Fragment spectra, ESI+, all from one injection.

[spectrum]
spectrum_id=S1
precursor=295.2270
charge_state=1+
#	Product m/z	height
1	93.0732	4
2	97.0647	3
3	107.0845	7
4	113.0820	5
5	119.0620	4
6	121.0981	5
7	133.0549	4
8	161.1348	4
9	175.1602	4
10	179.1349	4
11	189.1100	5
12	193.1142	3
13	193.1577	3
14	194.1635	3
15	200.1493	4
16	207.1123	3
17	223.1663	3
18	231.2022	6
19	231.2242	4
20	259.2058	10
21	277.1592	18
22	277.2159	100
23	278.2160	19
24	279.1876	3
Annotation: Ion C18H31O3+, likely [M+H]+ of C18H30O3; structure open. Confidence 0.94. Eluted at 6.2 min.
Fragment ions: 277.2159: C18H29O2+ | 259.2058: C18H27O+ | 107.0845: C8H11+

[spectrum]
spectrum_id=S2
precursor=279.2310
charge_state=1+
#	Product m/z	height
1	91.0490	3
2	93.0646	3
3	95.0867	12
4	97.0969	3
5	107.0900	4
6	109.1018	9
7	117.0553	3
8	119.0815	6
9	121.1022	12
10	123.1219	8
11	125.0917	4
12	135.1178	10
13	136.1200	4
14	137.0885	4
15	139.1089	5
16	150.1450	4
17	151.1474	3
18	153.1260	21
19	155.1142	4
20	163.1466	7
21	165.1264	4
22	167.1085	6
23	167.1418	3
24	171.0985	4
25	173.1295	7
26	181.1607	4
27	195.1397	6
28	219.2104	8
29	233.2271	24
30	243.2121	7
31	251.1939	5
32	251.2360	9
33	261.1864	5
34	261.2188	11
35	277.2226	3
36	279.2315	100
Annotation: The ion is C18H31O2+. Confidence 1.00. Eluted at 6.4 min.
Fragment ions: 279.2315: precursor | 261.2188: C18H29O+ | 251.2360: C17H31O+ | 243.2121: C18H27+ | 233.2271: C17H29+ | 219.2104: C16H27+ | 195.1397: C12H19O2+ | 181.1607: C12H21O+ | 167.1418: C11H19O+ | 167.1085: C10H15O2+ | 165.1264: C11H17O+ | 163.1466: C12H19+ | 153.1260: C10H17O+ | 151.1474: C11H19+ | 135.1178: C10H15+ | 121.1022: C9H13+ | 109.1018: C8H13+ | 95.0867: C7H11+

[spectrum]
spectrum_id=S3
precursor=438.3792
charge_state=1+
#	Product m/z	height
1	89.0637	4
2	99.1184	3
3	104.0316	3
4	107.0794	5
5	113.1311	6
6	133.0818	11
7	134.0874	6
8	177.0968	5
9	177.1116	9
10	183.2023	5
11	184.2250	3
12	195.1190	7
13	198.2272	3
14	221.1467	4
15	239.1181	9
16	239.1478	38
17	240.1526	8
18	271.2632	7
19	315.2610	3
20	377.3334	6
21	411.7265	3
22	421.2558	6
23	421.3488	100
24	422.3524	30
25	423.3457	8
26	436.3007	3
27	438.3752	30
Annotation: Ion C23H52NO6+, likely [M+NH4]+ of C23H48O6; structure open. Likely class: Organooxygen compounds. Confidence 0.92. Eluted at 6.9 min.
Fragment ions: 438.3752: precursor | 421.3488: C23H49O6+ | 239.1478: C10H23O6+ | 113.1311: C8H17+
Ranked candidates for C23H48O6 [M+NH4]+: 2-[2-[2-[2-(2-tridecoxyethoxy)ethoxy]ethoxy]ethoxy]ethanol, CCCCCCCCCCCCCOCCOCCOCCOCCOCCO, p=37% | CCCCCCCCCCC(C)COCCOCCOCCOCCOCCO (in silico), p=3% | something else, p=60%

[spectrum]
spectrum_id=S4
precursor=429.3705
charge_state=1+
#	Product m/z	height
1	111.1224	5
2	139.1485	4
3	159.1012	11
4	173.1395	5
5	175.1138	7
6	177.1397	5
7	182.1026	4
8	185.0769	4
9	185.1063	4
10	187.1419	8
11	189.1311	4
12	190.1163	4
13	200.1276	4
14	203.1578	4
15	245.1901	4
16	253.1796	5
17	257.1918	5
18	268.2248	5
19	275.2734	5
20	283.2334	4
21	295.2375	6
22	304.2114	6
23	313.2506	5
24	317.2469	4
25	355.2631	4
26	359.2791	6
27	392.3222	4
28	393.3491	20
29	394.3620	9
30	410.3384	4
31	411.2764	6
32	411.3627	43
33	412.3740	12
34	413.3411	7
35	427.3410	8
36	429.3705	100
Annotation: The ion is C29H49O2+. Confidence 0.92. Eluted at 7.6 min.
Fragment ions: 429.3705: precursor | 413.3411: C28H45O2+ | 411.3627: C29H47O+ | 393.3491: C29H45+ | 317.2469: C21H33O2+ | 313.2506: C22H33O+ | 275.2734: C20H35+ | 257.1918: C18H25O+ | 245.1901: C17H25O+ | 139.1485: C10H19+

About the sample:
Organism: Homo sapiens
MS platform: maXis
Material: skin swab
Treatment: decomposition of donor body outdoors
Method: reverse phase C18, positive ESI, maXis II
Clinical group: deceased
Extract: 80% methanol
Project: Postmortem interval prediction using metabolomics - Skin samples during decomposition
